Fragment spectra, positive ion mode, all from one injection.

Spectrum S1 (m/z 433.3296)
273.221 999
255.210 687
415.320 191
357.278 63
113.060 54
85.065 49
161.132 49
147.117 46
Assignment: Composition C27H45O4+; not identified further. Estimated probability 1.00. Retention 6.5 min.
Peak assignments: m/z 85.065 C5H9O+; m/z 113.060 C6H9O2+; m/z 147.117 C11H15+; m/z 161.132 C12H17+; m/z 255.210 C19H27+ (loss of C8H18O4); m/z 273.221 C19H29O+ (loss of C8H16O3); m/z 357.278 C24H37O2+ (loss of C3H8O2); m/z 415.320 C27H43O3+ (loss of H2O)

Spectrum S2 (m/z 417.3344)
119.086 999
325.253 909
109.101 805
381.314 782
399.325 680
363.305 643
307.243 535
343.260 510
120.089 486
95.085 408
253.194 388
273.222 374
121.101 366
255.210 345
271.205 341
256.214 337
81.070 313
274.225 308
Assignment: Composition C27H45O3+; not identified further. Estimated probability 1.00. Retention 6.5 min.
Peak assignments: m/z 81.070 C6H9+; m/z 95.085 C7H11+; m/z 109.101 C8H13+; m/z 119.086 C9H11+; m/z 121.101 C9H13+; m/z 255.210 C19H27+ (loss of C8H18O3); m/z 271.205 C19H27O+ (loss of C8H18O2); m/z 273.222 C19H29O+ (loss of C8H16O2); m/z 363.305 C27H39+ (loss of 3 H2O); m/z 381.314 C27H41O+ (loss of 2 H2O); m/z 399.325 C27H43O2+ (loss of H2O)

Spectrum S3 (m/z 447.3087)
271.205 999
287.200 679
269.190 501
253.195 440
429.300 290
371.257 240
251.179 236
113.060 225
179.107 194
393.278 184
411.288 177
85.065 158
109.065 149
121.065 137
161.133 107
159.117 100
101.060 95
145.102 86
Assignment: Composition C27H43O5+; not identified further. Estimated probability 1.00. Retention 6.6 min.
Peak assignments: m/z 85.065 C5H9O+; m/z 101.060 C5H9O2+; m/z 109.065 C7H9O+; m/z 113.060 C6H9O2+; m/z 121.065 C8H9O+; m/z 145.102 C11H13+; m/z 159.117 C12H15+; m/z 161.133 C12H17+; m/z 179.107 C11H15O2+; m/z 253.195 C19H25+ (loss of C8H18O5); m/z 269.190 C19H25O+ (loss of C8H18O4); m/z 271.205 C19H27O+ (loss of C8H16O4); m/z 287.200 C19H27O2+ (loss of C8H16O3); m/z 371.257 C24H35O3+ (loss of C3H8O2); m/z 393.278 C27H37O2+ (loss of 3 H2O); m/z 411.288 C27H39O3+ (loss of 2 H2O); m/z 429.300 C27H41O4+ (loss of H2O)

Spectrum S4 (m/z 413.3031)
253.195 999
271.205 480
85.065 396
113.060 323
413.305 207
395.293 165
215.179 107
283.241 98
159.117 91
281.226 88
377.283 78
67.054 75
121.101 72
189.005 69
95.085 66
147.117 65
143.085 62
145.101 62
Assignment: Composition C27H41O3+; not identified further. Estimated probability 1.00. Retention 6.6 min.
Peak assignments: m/z 67.054 C5H7+; m/z 85.065 C5H9O+; m/z 95.085 C7H11+; m/z 113.060 C6H9O2+; m/z 121.101 C9H13+; m/z 143.085 C11H11+; m/z 145.101 C11H13+; m/z 147.117 C11H15+; m/z 159.117 C12H15+; m/z 215.179 C16H23+ (loss of C11H18O3); m/z 253.195 C19H25+ (loss of C8H16O3); m/z 271.205 C19H27O+ (loss of C8H14O2); m/z 281.226 C21H29+ (loss of C6H12O3); m/z 283.241 C21H31+ (loss of C6H10O3); m/z 377.283 C27H37O+ (loss of 2 H2O); m/z 395.293 C27H39O2+ (loss of H2O); m/z 413.305 precursor

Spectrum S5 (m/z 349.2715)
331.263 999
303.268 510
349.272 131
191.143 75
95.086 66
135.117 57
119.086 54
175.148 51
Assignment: Composition C22H37O3+; not identified further. Estimated probability 1.00. Retention 6.6 min.
Peak assignments: m/z 95.086 C7H11+; m/z 119.086 C9H11+; m/z 135.117 C10H15+; m/z 175.148 C13H19+ (loss of C9H18O3); m/z 191.143 C13H19O+ (loss of C9H18O2); m/z 303.268 C21H35O+ (loss of CH2O2); m/z 331.263 C22H35O2+ (loss of H2O); m/z 349.272 precursor
Chance of each structure for C22H36O3 [M+H]+: CC=Cc1oc(CCCCCCCCCCCCC(=O)O)c(C)c1C (in silico), p=0.06; CCCC=Cc1oc(CCCCCCCCCCC(=O)O)c(C)c1C, p=0.06; something else, p=0.88

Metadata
Source: Ovis aries
Mass spectrometer: Q Exactive
This injection: extract: 50% methanol; material: feces; method: LC-MS/MS, Q Exactive, DDA
Data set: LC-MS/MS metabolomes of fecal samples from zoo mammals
